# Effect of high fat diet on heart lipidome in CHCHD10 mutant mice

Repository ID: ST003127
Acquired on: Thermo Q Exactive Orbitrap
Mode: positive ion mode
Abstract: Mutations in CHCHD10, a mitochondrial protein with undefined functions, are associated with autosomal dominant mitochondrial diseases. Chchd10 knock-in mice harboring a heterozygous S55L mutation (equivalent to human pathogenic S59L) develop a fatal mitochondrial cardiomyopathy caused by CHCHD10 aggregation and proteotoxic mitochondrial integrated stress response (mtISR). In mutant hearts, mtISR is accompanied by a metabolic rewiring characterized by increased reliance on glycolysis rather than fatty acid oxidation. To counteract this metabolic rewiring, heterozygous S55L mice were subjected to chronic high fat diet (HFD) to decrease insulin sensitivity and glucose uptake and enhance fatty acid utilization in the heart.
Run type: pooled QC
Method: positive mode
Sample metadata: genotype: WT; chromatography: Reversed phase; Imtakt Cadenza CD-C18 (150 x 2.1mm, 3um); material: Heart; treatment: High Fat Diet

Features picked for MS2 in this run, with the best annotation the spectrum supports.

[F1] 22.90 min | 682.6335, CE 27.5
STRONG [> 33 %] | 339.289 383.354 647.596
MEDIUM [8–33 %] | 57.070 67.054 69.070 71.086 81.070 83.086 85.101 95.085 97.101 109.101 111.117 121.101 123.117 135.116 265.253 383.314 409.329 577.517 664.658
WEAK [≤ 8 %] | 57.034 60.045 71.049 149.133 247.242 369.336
Head-group and chain ions give diacylglycerol: DG 18:1_21:0, C42H80O5, [M+NH4]+.
Annotated peaks: 647.596: C42H79O4+ (loss of H2O + NH3); 383.314: C23H43O4+; 369.336: C23H45O3+; 339.289: C21H39O3+; 265.253: C18H33O+; 247.242: C18H31+; 149.133: C11H17+; 135.116: C10H15+; 123.117: C9H15+; 121.101: C9H13+; 111.117: C8H15+; 109.101: C8H13+; 97.101: C7H13+; 95.085: C7H11+; 85.101: C6H13+; 83.086: C6H11+; 81.070: C6H9+; 71.086: C5H11+; 71.049: C4H7O+; 69.070: C5H9+; 67.054: C5H7+; 60.045: C2H6NO+; 57.070: C4H9+; 57.034: C3H5O+

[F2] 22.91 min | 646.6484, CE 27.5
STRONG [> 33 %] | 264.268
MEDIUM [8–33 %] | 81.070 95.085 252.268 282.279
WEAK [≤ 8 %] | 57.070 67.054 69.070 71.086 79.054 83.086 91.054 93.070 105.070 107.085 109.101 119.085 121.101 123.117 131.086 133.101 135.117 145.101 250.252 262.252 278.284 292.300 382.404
Head-group and chain ions give ceramide: Cer 18:1;O2/25:0, C43H85NO3, [M+H-H2O]+. Double-bond positions are not determined.
Annotated peaks: 282.279: C18H36NO+; 278.284: C19H36N+; 264.268: C18H34N+; 252.268: C17H34N+; 107.085: C8H11+; 95.085: C7H11+; 93.070: C7H9+; 81.070: C6H9+; 79.054: C6H7+; 67.054: C5H7+

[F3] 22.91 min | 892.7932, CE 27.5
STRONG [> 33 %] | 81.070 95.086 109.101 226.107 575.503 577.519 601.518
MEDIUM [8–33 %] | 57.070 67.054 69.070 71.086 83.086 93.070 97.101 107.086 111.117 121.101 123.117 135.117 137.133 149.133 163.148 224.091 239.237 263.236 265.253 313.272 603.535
The ion is C55H106NO7+.
Annotated peaks: 603.535: C39H71O4+; 577.519: C37H69O4+; 575.503: C37H67O4+; 265.253: C18H33O+; 263.236: C18H31O+; 239.237: C16H31O+; 226.107: C11H16NO4+; 224.091: C11H14NO4+; 163.148: C12H19+; 149.133: C11H17+; 137.133: C10H17+; 135.117: C10H15+; 123.117: C9H15+; 121.101: C9H13+; 111.117: C8H15+; 109.101: C8H13+; 107.086: C8H11+; 97.101: C7H13+; 95.086: C7H11+; 93.070: C7H9+; 83.086: C6H11+; 81.070: C6H9+; 71.086: C5H11+; 69.070: C5H9+; 67.054: C5H7+; 57.070: C4H9+
